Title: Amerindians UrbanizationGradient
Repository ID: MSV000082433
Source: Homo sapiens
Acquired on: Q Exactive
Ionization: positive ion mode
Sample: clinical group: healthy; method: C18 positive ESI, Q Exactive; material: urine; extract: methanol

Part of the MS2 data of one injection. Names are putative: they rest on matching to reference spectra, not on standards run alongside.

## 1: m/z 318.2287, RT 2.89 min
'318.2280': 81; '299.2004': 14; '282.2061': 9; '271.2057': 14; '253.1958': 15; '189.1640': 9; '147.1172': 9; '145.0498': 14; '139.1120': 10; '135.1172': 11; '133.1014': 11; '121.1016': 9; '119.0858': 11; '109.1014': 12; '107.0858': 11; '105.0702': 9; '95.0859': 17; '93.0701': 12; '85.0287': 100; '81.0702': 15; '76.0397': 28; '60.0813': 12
CAR 9:0;O, C16H31NO5, [M+H]+; acylcarnitine by its class-specific fragments. The places of the oxygens and of any double bond are not determined.

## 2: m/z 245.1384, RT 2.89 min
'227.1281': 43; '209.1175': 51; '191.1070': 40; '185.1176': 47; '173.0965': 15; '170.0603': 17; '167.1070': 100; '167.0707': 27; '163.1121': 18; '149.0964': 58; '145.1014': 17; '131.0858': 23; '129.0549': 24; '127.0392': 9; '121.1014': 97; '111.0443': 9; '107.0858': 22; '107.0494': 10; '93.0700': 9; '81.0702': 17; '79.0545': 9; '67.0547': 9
Main product ions: 227.1281 C12H19O4+, 209.1175 C12H17O3+, 185.1176 C10H17O3+, 167.1070 C10H15O2+, 149.0964 C10H13O+, 121.1014 C9H13+. Likely formula C12H20O5 ([M+H]+, ion C12H21O5+).
Ranked candidates for C12H20O5 [M+H]+: 6-[5-(carboxymethyl)oxolan-2-yl]hexanoic acid, O=C(O)CCCCCC1CCC(CC(=O)O)O1: 0.11; something else: 0.89

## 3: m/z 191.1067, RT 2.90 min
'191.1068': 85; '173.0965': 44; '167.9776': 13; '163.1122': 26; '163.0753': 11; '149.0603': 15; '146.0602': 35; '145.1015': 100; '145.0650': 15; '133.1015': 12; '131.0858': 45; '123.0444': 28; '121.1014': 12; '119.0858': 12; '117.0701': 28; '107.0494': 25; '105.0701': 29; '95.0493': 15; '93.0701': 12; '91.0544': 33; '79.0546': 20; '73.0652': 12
Fragments: 173.0965 C12H13O+, 145.1015 C11H13+, 131.0858 C10H11+, 91.0544 C7H7+. Ion formula C12H15O2+; adduct and structure open.

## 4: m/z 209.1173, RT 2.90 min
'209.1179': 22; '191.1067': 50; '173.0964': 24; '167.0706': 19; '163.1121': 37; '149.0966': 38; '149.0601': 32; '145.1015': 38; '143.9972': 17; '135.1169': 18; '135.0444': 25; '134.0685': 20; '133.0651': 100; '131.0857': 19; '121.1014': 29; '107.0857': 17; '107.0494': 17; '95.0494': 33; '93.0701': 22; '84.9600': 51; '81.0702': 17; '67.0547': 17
Peaks explained: 191.1067 C12H15O2+, 149.0966 C10H13O+, 145.1015 C11H13+, 133.0651 C9H9O+. Ion formula C12H17O3+; adduct and structure open.

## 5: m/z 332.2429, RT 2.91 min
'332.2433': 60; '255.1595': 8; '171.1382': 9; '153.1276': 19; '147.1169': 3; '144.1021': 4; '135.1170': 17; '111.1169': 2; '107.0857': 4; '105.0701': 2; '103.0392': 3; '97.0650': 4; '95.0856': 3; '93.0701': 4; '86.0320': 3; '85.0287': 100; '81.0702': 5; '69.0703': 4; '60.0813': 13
Fragment formulas: 153.1276 C10H17O+, 135.1170 C10H15+, 85.0287 C4H5O2+, 60.0813 C3H10N+. acylcarnitine; CAR 10:0;O; C17H33NO5; [M+H]+.

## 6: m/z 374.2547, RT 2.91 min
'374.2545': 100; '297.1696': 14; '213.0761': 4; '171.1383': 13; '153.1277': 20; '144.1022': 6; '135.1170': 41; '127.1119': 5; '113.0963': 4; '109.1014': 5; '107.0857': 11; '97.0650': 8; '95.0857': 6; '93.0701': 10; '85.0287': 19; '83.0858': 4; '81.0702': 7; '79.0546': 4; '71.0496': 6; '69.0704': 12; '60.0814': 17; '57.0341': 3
Assigned ions: 153.1277 C10H17O+, 135.1170 C10H15+, 85.0287 C4H5O2+. CAR 12:1;O2, C19H35NO6, [M+H]+; acylcarnitine by its class-specific fragments. The places of the oxygens and of any double bond are not determined.

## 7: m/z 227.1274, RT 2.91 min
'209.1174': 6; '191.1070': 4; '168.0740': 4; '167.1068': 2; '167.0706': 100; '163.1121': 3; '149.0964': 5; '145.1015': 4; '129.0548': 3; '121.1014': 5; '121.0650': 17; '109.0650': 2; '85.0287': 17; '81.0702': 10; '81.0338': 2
Main product ions: 167.0706 C9H11O3+, 121.0650 C8H9O+, 85.0287 C4H5O2+. Ion formula C12H19O4+; adduct and structure open.

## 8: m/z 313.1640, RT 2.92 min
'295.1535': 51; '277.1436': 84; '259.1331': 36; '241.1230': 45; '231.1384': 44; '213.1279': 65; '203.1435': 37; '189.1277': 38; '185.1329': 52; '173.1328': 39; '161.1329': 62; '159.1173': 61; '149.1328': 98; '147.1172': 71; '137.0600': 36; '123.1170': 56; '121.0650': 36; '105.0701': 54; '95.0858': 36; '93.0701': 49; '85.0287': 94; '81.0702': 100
Main product ions: 277.1436 C16H21O4+, 149.1328 C11H17+, 85.0287 C4H5O2+, 81.0702 C6H9+. Best ion formula, uncertain: C16H25O6+.

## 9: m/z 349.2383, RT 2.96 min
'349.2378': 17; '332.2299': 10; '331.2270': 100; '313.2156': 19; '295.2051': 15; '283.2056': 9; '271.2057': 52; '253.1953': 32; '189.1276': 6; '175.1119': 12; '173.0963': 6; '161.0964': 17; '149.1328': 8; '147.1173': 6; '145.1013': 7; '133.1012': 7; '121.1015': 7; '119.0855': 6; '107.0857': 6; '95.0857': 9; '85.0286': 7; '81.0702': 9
Main product ions: 331.2270 C21H31O3+, 313.2156 C21H29O2+, 271.2057 C19H27O+, 253.1953 C19H25+. Ion formula C21H33O4+; adduct and structure open. Likely class: Steroids and steroid derivatives.

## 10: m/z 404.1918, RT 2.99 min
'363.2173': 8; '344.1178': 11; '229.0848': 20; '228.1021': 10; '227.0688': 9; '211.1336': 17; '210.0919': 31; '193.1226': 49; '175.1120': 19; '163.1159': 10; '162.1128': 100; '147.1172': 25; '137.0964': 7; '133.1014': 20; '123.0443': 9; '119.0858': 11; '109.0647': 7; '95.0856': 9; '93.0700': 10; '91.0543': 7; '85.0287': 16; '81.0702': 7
Main product ions: 210.0919 C14H12NO+, 193.1226 C12H17O2+, 175.1120 C12H15O+, 162.1128 C7H16NO3+, 147.1172 C11H15+, 133.1014 C10H13+. Ion formula C18H30NO9+; adduct and structure open.

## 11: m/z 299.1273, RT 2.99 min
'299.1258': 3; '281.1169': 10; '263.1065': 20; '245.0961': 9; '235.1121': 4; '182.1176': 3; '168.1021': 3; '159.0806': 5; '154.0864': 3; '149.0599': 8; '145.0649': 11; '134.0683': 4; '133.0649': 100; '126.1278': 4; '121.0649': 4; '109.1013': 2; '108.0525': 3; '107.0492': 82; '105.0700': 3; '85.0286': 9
Neutral losses: H4O2 (two waters) to 263.1065. Neutral formula C18H18O4 ([M+H]+); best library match Enterolactone, SMILES O=C1OCC(Cc2cccc(O)c2)C1Cc1cccc(O)c1. Regioisomers cannot be ruled out by MS2. Compound class: Lignans, neolignans and related compounds > Furanoid lignans.

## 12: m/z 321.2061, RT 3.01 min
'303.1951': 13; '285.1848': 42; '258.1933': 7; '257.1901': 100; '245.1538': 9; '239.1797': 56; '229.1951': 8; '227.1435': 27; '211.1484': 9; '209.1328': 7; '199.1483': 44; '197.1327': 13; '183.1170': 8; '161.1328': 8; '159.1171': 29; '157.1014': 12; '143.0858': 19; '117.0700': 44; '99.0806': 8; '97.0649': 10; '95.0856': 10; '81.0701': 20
Fragments: 257.1901 C18H25O+, 239.1797 C18H23+. Ion formula C19H29O4+; adduct and structure open.

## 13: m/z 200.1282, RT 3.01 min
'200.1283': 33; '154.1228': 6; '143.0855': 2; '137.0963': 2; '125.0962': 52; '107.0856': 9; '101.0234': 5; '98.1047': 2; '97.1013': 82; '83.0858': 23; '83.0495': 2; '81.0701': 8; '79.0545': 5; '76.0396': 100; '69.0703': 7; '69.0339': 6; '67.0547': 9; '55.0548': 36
Fragments: 97.1013 C7H13+, 76.0396 C2H6NO2+. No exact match. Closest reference: 3-hydroxynonanoyl glycine, CCCCCCC(O)CC(=O)NCC(=O)O ([M+H-H2O]+ 214.1438), shifted by -14.0157 (-CH2). Ion formula C10H18NO3+. The link is tentative.

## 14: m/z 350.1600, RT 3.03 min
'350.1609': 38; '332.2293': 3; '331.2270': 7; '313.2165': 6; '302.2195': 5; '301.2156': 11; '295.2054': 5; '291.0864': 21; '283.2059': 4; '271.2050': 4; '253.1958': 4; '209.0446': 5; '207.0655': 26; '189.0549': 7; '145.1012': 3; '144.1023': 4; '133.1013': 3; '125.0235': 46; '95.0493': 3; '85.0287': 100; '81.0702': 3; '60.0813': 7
Main product ions: 125.0235 C6H5O3+, 85.0287 C4H5O2+. Ion formula C18H24NO6+; adduct and structure open.

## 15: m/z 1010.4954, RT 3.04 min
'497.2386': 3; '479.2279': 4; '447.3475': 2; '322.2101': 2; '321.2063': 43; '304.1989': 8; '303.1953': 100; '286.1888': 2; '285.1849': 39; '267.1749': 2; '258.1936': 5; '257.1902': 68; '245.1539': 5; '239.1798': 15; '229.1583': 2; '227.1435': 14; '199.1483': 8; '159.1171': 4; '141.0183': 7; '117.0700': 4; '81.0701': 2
Unassigned.

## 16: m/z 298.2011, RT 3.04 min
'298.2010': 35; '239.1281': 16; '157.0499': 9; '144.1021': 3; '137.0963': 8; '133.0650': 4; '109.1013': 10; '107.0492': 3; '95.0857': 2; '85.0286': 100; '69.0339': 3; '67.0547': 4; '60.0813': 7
Assigned ions: 239.1281 C13H19O4+, 157.0499 C7H9O4+, 109.1013 C8H13+, 85.0286 C4H5O2+. acylcarnitine; CAR 9:2; C16H27NO4; [M+H]+.

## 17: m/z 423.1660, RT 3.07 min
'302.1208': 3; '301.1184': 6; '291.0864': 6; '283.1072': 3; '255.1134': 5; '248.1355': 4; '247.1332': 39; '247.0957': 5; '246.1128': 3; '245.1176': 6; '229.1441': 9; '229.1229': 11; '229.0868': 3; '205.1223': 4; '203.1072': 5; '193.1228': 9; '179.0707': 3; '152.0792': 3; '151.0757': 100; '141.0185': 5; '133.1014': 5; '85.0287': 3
Fragments: 247.1332 C15H19O3+, 229.1229 C15H17O2+, 151.0757 C9H11O2+. Ion formula C21H27O9+; adduct and structure open.

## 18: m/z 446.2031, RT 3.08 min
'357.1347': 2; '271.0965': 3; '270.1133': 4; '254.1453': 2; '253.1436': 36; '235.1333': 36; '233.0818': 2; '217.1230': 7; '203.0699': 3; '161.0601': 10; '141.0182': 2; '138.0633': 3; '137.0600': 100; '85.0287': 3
Main product ions: 253.1436 C14H21O4+, 235.1333 C14H19O3+, 137.0600 C8H9O2+. Likely formula C20H28O10 ([M+NH4]+, ion C20H32NO10+).

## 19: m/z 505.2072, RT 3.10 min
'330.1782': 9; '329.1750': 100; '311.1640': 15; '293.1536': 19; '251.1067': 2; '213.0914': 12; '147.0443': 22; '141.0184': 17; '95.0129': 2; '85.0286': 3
Fragments: 329.1750 C20H25O4+, 293.1536 C20H21O2+, 147.0443 C9H7O2+, 141.0184 C6H5O4+. Likely formula C26H32O10 ([M+H]+, ion C26H33O10+).

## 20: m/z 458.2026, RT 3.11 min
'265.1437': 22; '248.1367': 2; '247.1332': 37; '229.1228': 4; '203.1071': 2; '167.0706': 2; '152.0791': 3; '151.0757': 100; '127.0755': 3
Fragments: 265.1437 C15H21O4+, 247.1332 C15H19O3+, 151.0757 C9H11O2+. Likely formula C21H28O10 ([M+NH4]+, ion C21H32NO10+). Likely class: Organooxygen compounds.
Ranked candidates for C21H28O10 [M+NH4]+: gamma-CEHC glucuronide, Cc1c(OC2OC(C(=O)O)C(O)C(O)C2O)cc2c(c1C)OC(C)(CCC(=O)O)CC2: 0.45; something else: 0.55

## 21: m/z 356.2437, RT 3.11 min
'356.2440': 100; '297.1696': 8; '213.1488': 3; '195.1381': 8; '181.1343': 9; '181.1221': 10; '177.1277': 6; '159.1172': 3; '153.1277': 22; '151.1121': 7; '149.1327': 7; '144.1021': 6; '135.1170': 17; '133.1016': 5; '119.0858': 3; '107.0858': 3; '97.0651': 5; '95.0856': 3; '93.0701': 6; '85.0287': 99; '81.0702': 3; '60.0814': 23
Assigned ions: 85.0287 C4H5O2+, 60.0814 C3H10N+. [M+H]+ of CAR 12:2;O, C19H33NO5 (rule-based lipid annotation).

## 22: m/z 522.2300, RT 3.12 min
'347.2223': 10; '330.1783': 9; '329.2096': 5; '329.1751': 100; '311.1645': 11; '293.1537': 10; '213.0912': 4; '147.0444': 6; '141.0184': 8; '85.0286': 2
Unassigned.

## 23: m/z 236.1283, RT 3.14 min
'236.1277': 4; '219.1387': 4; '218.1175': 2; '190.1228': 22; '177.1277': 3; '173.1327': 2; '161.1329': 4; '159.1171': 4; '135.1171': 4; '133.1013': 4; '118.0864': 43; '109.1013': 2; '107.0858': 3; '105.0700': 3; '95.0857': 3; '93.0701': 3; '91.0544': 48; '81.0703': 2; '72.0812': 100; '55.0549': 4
Characteristic ions: 91.0544 benzyl/tropylium, 72.0812 valine immonium. [M+H]+ of C13H17NO3; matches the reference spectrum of CC(C)C(NC(=O)Cc1ccccc1)C(=O)O.

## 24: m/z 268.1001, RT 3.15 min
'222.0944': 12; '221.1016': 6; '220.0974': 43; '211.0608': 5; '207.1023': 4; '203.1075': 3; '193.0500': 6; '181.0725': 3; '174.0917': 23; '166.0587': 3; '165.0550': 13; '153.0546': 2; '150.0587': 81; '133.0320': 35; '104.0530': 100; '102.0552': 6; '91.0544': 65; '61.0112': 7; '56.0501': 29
Peaks explained: 150.0587 C5H12NO2S+, 104.0530 C4H10NS+. [M+H]+ of C13H17NO3S; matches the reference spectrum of CSCCC(NC(=O)Cc1ccccc1)C(=O)O. No standard was run, so an isomer is possible.

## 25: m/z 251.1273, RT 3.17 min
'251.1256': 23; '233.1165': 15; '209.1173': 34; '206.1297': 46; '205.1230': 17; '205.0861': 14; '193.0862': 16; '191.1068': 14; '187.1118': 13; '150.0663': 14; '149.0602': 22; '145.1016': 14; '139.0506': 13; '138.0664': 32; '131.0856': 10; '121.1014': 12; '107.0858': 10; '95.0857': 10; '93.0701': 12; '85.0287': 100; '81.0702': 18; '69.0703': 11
Fragments: 209.1173 C12H17O3+, 149.0602 C9H9O2+, 85.0287 C4H5O2+, 81.0702 C6H9+. Ion formula C14H19O4+; adduct and structure open.
